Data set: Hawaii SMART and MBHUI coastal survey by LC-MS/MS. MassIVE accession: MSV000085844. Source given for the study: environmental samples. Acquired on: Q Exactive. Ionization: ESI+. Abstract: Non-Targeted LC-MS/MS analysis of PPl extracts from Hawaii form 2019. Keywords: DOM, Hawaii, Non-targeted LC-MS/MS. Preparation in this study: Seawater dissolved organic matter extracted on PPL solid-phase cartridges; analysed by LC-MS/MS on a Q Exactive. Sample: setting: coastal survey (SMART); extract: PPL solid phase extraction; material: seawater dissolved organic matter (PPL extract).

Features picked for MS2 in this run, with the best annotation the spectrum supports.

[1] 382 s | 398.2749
381.248 4 C18H37O8+ (loss of NH3)
189.112 3
175.133 4 C9H19O3+
131.070 100 C6H11O3+
117.091 10 C6H13O2+
103.076 12 C5H11O2+
Call: Likely formula C18H36O8 ([M+NH4]+, ion C18H40NO8+).
Candidates for C18H36O8 [M+NH4]+, with the chance of each: CC(O)COC(C)COC(C)COC(C)COC(C)COC(C)C(=O)O (in silico): 14%; CC(O)COC(C)COC(C)COC(C)C(=O)OC(C)COC(C)CO: 5%; other: 81%

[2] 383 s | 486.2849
486.286 100 precursor
468.274 24
450.264 26 C28H36NO4+ (loss of 2 H2O)
370.275 8 C24H36NO2+ (loss of C4H4O4)
196.134 9 C11H18NO2+
160.112 8 C11H14N+
145.101 10 C11H13+
138.091 11 C8H12NO+
131.070 13 C6H11O3+
120.081 13 C8H10N+
117.055 10 C5H9O3+
103.039 8 C4H7O3+
98.097 17 C6H12N+
98.061 7 C5H8NO+
95.086 8 C7H11+
89.060 8
82.066 11 C5H8N+
81.070 12 C6H9+
Call: Composition C28H40NO6+; not identified further.

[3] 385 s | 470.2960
453.268 3
435.257 7
347.208 4
303.181 8
259.154 13
215.128 100 C11H19O4+
143.106 4 C8H15O2+
133.086 11 C6H13O3+
125.096 7 C8H13O+
117.055 5 C5H9O3+
107.086 3
99.081 4 C6H11O+
99.045 26 C5H7O2+
98.097 4
97.102 5 C7H13+
89.060 16 C4H9O2+
83.086 3
81.071 4
Call: Likely formula C21H40O10 ([M+NH4]+, ion C21H44NO10+).

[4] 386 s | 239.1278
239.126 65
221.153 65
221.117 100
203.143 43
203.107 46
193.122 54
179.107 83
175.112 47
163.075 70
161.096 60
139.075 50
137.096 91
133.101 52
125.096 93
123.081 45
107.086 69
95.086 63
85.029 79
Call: Unknown.

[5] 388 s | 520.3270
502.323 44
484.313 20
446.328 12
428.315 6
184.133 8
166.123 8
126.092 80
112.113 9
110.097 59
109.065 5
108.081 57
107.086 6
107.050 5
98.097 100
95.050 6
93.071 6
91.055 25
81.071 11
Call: No annotation.

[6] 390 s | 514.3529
514.354 28 precursor
497.296 3
303.180 4
259.154 4 C13H23O5+
215.128 30 C11H19O4+
182.154 100 C11H20NO+
133.086 8
125.097 2
112.112 4
99.081 4 C6H11O+
99.045 17 C5H7O2+
98.097 2
89.060 11
87.045 2
81.070 2
Call: Precursor ion composition C31H48NO5+; no structure assigned.

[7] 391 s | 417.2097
417.209 100 precursor
345.189 88 C15H30NaO7+ (loss of C3H4O2)
273.167 42 C12H26NaO5+ (loss of C6H8O4)
Call: Likely formula C18H34O9 ([M+Na]+, ion C18H34NaO9+). Class: Carboxylic acids and derivatives.
Candidates for C18H34O9 [M+Na]+, with the chance of each: O=C(O)CCOCCCOCCCOCCCOCCCOCCC(=O)O (in silico): 15%; C=CCOCCOCCOCCOCCOCCOCCOCCC(=O)O: 8%; other: 77%

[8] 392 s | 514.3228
496.333 4
479.285 4 C23H43O10+ (loss of H2O + NH3)
347.206 3
303.181 7
259.154 9 C13H23O5+
215.128 65 C11H19O4+
182.154 100 C11H20NO+
133.086 13 C6H13O3+
131.071 3
125.096 4
115.076 3
112.112 8
99.081 7 C6H11O+
99.045 24 C5H7O2+
97.102 3
89.060 20 C4H9O2+
87.045 3
81.071 4
Call: Composition C23H48NO11+; not identified further.

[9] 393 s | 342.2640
324.253 99 C19H34NO3+ (loss of H2O)
307.154 33
306.243 100 C19H32NO2+ (loss of 2 H2O)
288.232 42 C19H30NO+ (loss of 3 H2O)
135.117 26 C10H15+
133.101 30 C10H13+
131.086 32 C10H11+
121.102 33 C9H13+
119.086 33 C9H11+
109.102 32 C8H13+
107.086 34 C8H11+
107.050 43 C7H7O+
105.070 34 C8H9+
95.086 80 C7H11+
93.071 48 C7H9+
91.055 40 C7H7+
81.071 61 C6H9+
79.055 32 C6H7+
Call: Composition C19H36NO4+; not identified further.

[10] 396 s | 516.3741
499.348 13 C24H51O10+ (loss of NH3)
249.170 21 C12H25O5+
191.128 45 C9H19O4+
173.117 38 C9H17O3+
147.113 13
147.102 20 C7H15O3+
133.086 100 C6H13O3+
117.091 47 C6H13O2+
115.076 63 C6H11O2+
113.060 29 C6H9O2+
103.076 36 C5H11O2+
101.060 21 C5H9O2+
99.081 26 C6H11O+
99.044 17 C5H7O2+
98.097 73
97.065 21 C6H9O+
89.060 46 C4H9O2+
75.045 60 C3H7O2+
Call: Composition C24H54NO10+; not identified further.

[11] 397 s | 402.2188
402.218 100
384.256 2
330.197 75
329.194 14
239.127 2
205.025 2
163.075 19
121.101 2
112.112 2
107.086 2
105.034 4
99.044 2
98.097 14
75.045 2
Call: Unknown.

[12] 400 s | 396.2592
396.265 3 precursor
189.112 3
131.070 100 C6H11O3+
117.091 3
115.076 13 C6H11O2+
103.076 15 C5H11O2+
97.065 4
Call: Ion formula probably C18H38NO8+.

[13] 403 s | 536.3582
536.360 100 precursor
518.349 28 C30H48NO6+ (loss of H2O)
500.338 8 C30H46NO5+ (loss of 2 H2O)
482.329 2 C30H44NO4+ (loss of 3 H2O)
474.321 5
464.288 1
404.316 2 C25H42NO3+ (loss of C5H8O4)
386.305 2
154.122 1
142.086 6 C7H12NO2+
124.076 1
110.097 13 C7H12N+
107.086 1
98.097 2 C6H12N+
95.086 1
94.066 2 C6H8N+
93.070 1
81.071 1
Call: Ion formula probably C30H50NO7+.

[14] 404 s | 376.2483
376.248 100 precursor
359.150 1
358.276 1
358.238 4 C22H32NO3+ (loss of H2O)
358.201 1
341.139 1
340.229 1 C22H30NO2+ (loss of 2 H2O)
215.107 13 C14H15O2+ (loss of C8H19NO2)
187.112 4 C13H15O+ (loss of C9H19NO3)
177.091 2 C11H13O2+ (loss of C11H21NO2)
170.154 1 C10H20NO+
164.144 2 C11H18N+
159.081 2 C11H11O+
152.144 2 C10H18N+
126.128 4 C8H16N+
112.112 18 C7H14N+
107.086 1 C8H11+
95.086 1 C7H11+
Call: Composition C22H34NO4+; not identified further.

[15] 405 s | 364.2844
364.285 100 precursor
347.184 1
347.149 1
346.274 11 C22H36NO2+ (loss of H2O)
329.175 1
282.206 11 C16H28NO3+ (loss of C6H10)
264.196 2 C16H26NO2+ (loss of C6H12O)
204.175 1 C14H22N+ (loss of C8H16O3)
201.112 2
178.159 4 C12H20N+ (loss of C10H18O3)
124.112 1 C8H14N+
119.086 1 C9H11+
108.081 1 C7H10N+
107.086 1 C8H11+
96.081 1 C6H10N+
95.086 1 C7H11+
84.081 1 C5H10N+
81.071 1 C6H9+
Call: Composition C22H38NO3+; not identified further.

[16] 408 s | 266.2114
266.211 100 precursor
248.201 9 C16H26NO+ (loss of H2O)
147.117 12 C11H15+ (loss of C5H13NO2)
135.117 6 C10H15+ (loss of C6H13NO2)
133.101 12 C10H13+ (loss of C6H15NO2)
131.086 5 C10H11+ (loss of C6H17NO2)
123.081 13 C8H11O+ (loss of C8H17NO)
121.101 10 C9H13+ (loss of C7H15NO2)
119.086 9 C9H11+ (loss of C7H17NO2)
109.102 9 C8H13+ (loss of C8H15NO2)
107.086 25 C8H11+ (loss of C8H17NO2)
105.070 13 C8H9+ (loss of C8H19NO2)
101.060 9 C5H9O2+ (loss of C11H19N)
95.086 31 C7H11+ (loss of C9H17NO2)
93.070 22 C7H9+ (loss of C9H19NO2)
91.055 6 C7H7+ (loss of C9H21NO2)
81.071 33 C6H9+ (loss of C10H19NO2)
79.055 13 C6H7+ (loss of C10H21NO2)
Call: Composition C16H28NO2+; not identified further.

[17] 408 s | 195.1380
195.138 35 precursor
177.127 35 C12H17O+ (loss of H2O)
159.117 12 C12H15+ (loss of 2 H2O)
153.127 7 C10H17O+ (loss of C2H2O)
153.091 7 C9H13O2+ (loss of C3H6)
149.133 27 C11H17+ (loss of CH2O2)
149.096 8 C10H13O+ (loss of C2H6O)
137.096 100 C9H13O+ (loss of C3H6O)
135.117 29 C10H15+ (loss of C2H4O2)
135.081 7 C9H11O+ (loss of C3H8O)
121.101 78 C9H13+ (loss of C3H6O2)
119.086 20 C9H11+ (loss of C3H8O2)
111.081 13 C7H11O+ (loss of C5H8O)
109.102 15 C8H13+ (loss of C4H6O2)
107.086 27 C8H11+ (loss of C4H8O2)
95.086 7 C7H11+ (loss of C5H8O2)
93.070 21 C7H9+ (loss of C5H10O2)
85.065 9 C5H9O+ (loss of C7H10O)
Call: Composition C12H19O2+; not identified further.

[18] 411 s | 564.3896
564.390 100 precursor
546.380 11 C32H52NO6+ (loss of H2O)
528.368 2 C32H50NO5+ (loss of 2 H2O)
252.196 14 C15H26NO2+
151.076 3 C9H11O2+
123.081 4 C8H11O+
119.086 3 C9H11+
110.097 3 C7H12N+
109.102 3 C8H13+
107.086 4 C8H11+
105.070 2 C8H9+
98.097 3 C6H12N+
96.081 54 C6H10N+
95.086 4 C7H11+
95.050 2
93.070 2 C7H9+
81.070 2 C6H9+
79.055 9 C6H7+
Call: Composition C32H54NO7+; not identified further.

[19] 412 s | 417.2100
417.209 100 precursor
345.188 88 C15H30NaO7+ (loss of C3H4O2)
273.167 43 C12H26NaO5+ (loss of C6H8O4)
98.097 3
95.086 2
Call: Likely formula C18H34O9 ([M+Na]+, ion C18H34NaO9+).
Candidates for C18H34O9 [M+Na]+, with the chance of each: O=C(O)CCOCCCOCCCOCCCOCCCOCCC(=O)O (in silico): 15%; C=CCOCCOCCOCCOCCOCCOCCOCCC(=O)O: 8%; other: 77%

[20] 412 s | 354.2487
337.224 4
337.165 3
319.154 4
301.143 2
291.159 2
273.149 2
203.128 2
145.086 100 C7H13O3+
131.071 13 C6H11O3+
117.091 4
103.076 2
99.045 2
87.045 13 C4H7O2+
Call: Likely formula C16H32O7 ([M+NH4]+, ion C16H36NO7+).

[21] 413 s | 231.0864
213.091 2
196.142 3
185.096 2
157.050 100 C7H9O4+ (loss of C3H6O2)
157.014 6 C6H5O5+ (loss of C4H10O)
139.003 13
133.050 56 C5H9O4+ (loss of C5H6O2)
129.018 32 C5H5O4+ (loss of C5H10O2)
115.039 6 C5H7O3+ (loss of C5H8O3)
111.008 5 C5H3O3+ (loss of C5H12O3)
105.019 24 C3H5O4+ (loss of C7H10O2)
87.008 5 C3H3O3+ (loss of C7H12O3)
Call: Likely formula C10H14O6 ([M+H]+, ion C10H15O6+).
Candidates, with the chance of each: 5-ethoxy-3-ethoxycarbonyl-3-hydroxy-5-oxopentanoic acid, CCOC(=O)CC(O)(CC(=O)O)C(=O)OCC as [M+H-H2O]+: 7%; CCOC(=O)CC(=O)CC(=O)C(=O)OCC as [M+H]+ (in silico): 6%; CCOC(=O)CC(O)(CC(=O)OCC)C(=O)O as [M+H-H2O]+: 5%; other: 82%

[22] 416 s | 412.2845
412.287 100 precursor
394.274 17 C26H36NO2+ (loss of H2O)
366.256 3
330.183 2
288.196 3 C18H26NO2+ (loss of C8H12O)
270.185 8 C18H24NO+ (loss of C8H14O2)
258.185 27 C17H24NO+ (loss of C9H14O2)
257.177 8 C17H23NO+•
189.092 4 C12H13O2+
149.096 2 C10H13O+
137.096 2 C9H13O+
131.071 29 C6H11O3+
112.112 2 C7H14N+
110.097 10 C7H12N+
103.076 5 C5H11O2+
95.086 2 C7H11+
93.070 3 C7H9+
89.060 2
Call: Composition C26H38NO3+; not identified further.

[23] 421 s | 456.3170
233.175 2
189.112 4 C9H17O4+
175.133 8 C9H19O3+
171.138 7 C10H19O2+
131.070 100 C6H11O3+
117.091 20 C6H13O2+
115.076 5 C6H11O2+
103.076 10 C5H11O2+
Call: Likely formula C21H42O9 ([M+NH4]+, ion C21H46NO9+).
Candidates for C21H42O9 [M+NH4]+, with the chance of each: CC(O)COC(C)COC(C)COC(C)COC(C)COC(C)COC(C)C(=O)O (in silico): 19%; CC(O)COC(C)COC(C)COC(C)COC(C)COC(C)COCCC(=O)O: 8%; other: 73%

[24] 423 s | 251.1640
251.164 30 precursor
233.154 100 C15H21O2+ (loss of H2O)
215.143 10 C15H19O+ (loss of 2 H2O)
191.143 18 C13H19O+ (loss of C2H4O2)
189.127 25 C13H17O+ (loss of C2H6O2)
175.112 10 C12H15O+ (loss of C3H8O2)
173.133 19 C13H17+ (loss of C2H6O3)
149.096 10 C10H13O+ (loss of C5H10O2)
147.117 12 C11H15+ (loss of C4H8O3)
145.101 15 C11H13+ (loss of C4H10O3)
133.101 16 C10H13+ (loss of C5H10O3)
131.086 14 C10H11+ (loss of C5H12O3)
119.086 10 C9H11+ (loss of C6H12O3)
109.102 15 C8H13+ (loss of C7H10O3)
107.086 14 C8H11+ (loss of C7H12O3)
105.070 12 C8H9+ (loss of C7H14O3)
99.045 18 C5H7O2+ (loss of C10H16O)
81.070 9 C6H9+ (loss of C9H14O3)
Call: Level 3: related to the [M+H-H2O]+ ion of 5-hydroxyculmorin, CC1(C)C(O)CCC2(C)C3C(O)CC2(C)C(O)C31, with +O -H2 (+13.9793 Da). That gives C15H23O3+. Probably CH2 oxidized to a carbonyl; the site is not known. The formula is firmer than the structure.

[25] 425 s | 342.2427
342.243 100 precursor
325.164 2
324.232 18
307.191 2
307.154 3
242.154 3
216.138 5 C14H18NO+ (loss of C8H14O)
190.123 4 C12H16NO+ (loss of C10H16O)
178.123 3 C11H16NO+ (loss of C11H16O)
164.107 24 C10H14NO+ (loss of C12H18O)
154.123 4 C9H16NO+ (loss of C13H16O)
150.091 2 C9H12NO+ (loss of C13H20O)
147.117 2 C11H15+ (loss of C11H17NO2)
124.076 5 C7H10NO+
121.101 2 C9H13+
109.102 2 C8H13+
95.086 2 C7H11+
93.070 2 C7H9+
Call: Composition C22H32NO2+; not identified further.

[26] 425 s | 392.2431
392.242 5 precursor
375.180 4
374.235 13
357.171 4
356.222 100 C22H30NO3+ (loss of 2 H2O)
338.212 69 C22H28NO2+ (loss of 3 H2O)
244.133 7 C15H18NO2+ (loss of C7H16O3)
230.117 5 C14H16NO2+ (loss of C8H18O3)
204.102 4 C12H14NO2+ (loss of C10H20O3)
178.087 5 C10H12NO2+
147.117 4 C11H15+
145.101 4 C11H13+
135.117 7 C10H15+
133.101 8 C10H13+
119.086 5 C9H11+
109.101 5 C8H13+
107.086 5 C8H11+
95.086 12 C7H11+
Call: Likely formula C22H33NO5 ([M+H]+, ion C22H34NO5+).
Candidates for C22H33NO5 [M+H]+, with the chance of each: CC1(O)CC23CCC1CC2C12CCCC4(C)C(=O)N(CCO)C1OC3C(O)C42: 37%; other: 63%

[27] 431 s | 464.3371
464.338 91 precursor
446.328 10 C27H44NO4+ (loss of H2O)
432.296 3
429.193 2
428.317 5 C27H42NO3+ (loss of 2 H2O)
392.257 7
391.258 2
164.143 5 C11H18N+
150.092 2
126.128 3
123.080 3
112.112 100 C7H14N+
105.070 2
99.045 6 C5H7O2+
98.097 7 C6H12N+
95.086 6 C7H11+
81.071 3
Call: Composition C27H46NO5+; not identified further. Class: Steroids and steroid derivatives.

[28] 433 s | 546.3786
546.379 100 precursor
528.369 25 C32H50NO5+ (loss of H2O)
510.358 5 C32H48NO4+ (loss of 2 H2O)
234.185 4 C15H24NO+
216.175 5 C15H22N+
151.075 4 C9H11O2+
123.081 6 C8H11O+
119.086 4 C9H11+
110.097 5 C7H12N+
109.102 3 C8H13+
107.086 9 C8H11+
98.097 4 C6H12N+
96.081 71 C6H10N+
95.086 6 C7H11+
93.070 4 C7H9+
91.055 3
81.071 3 C6H9+
79.055 11 C6H7+
Call: Composition C32H52NO6+; not identified further.

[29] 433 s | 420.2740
420.273 33 precursor
402.265 10 C24H36NO4+ (loss of H2O)
384.211 2
179.107 2
107.049 3
98.097 100 C6H12N+
Call: Composition C24H38NO5+; not identified further.
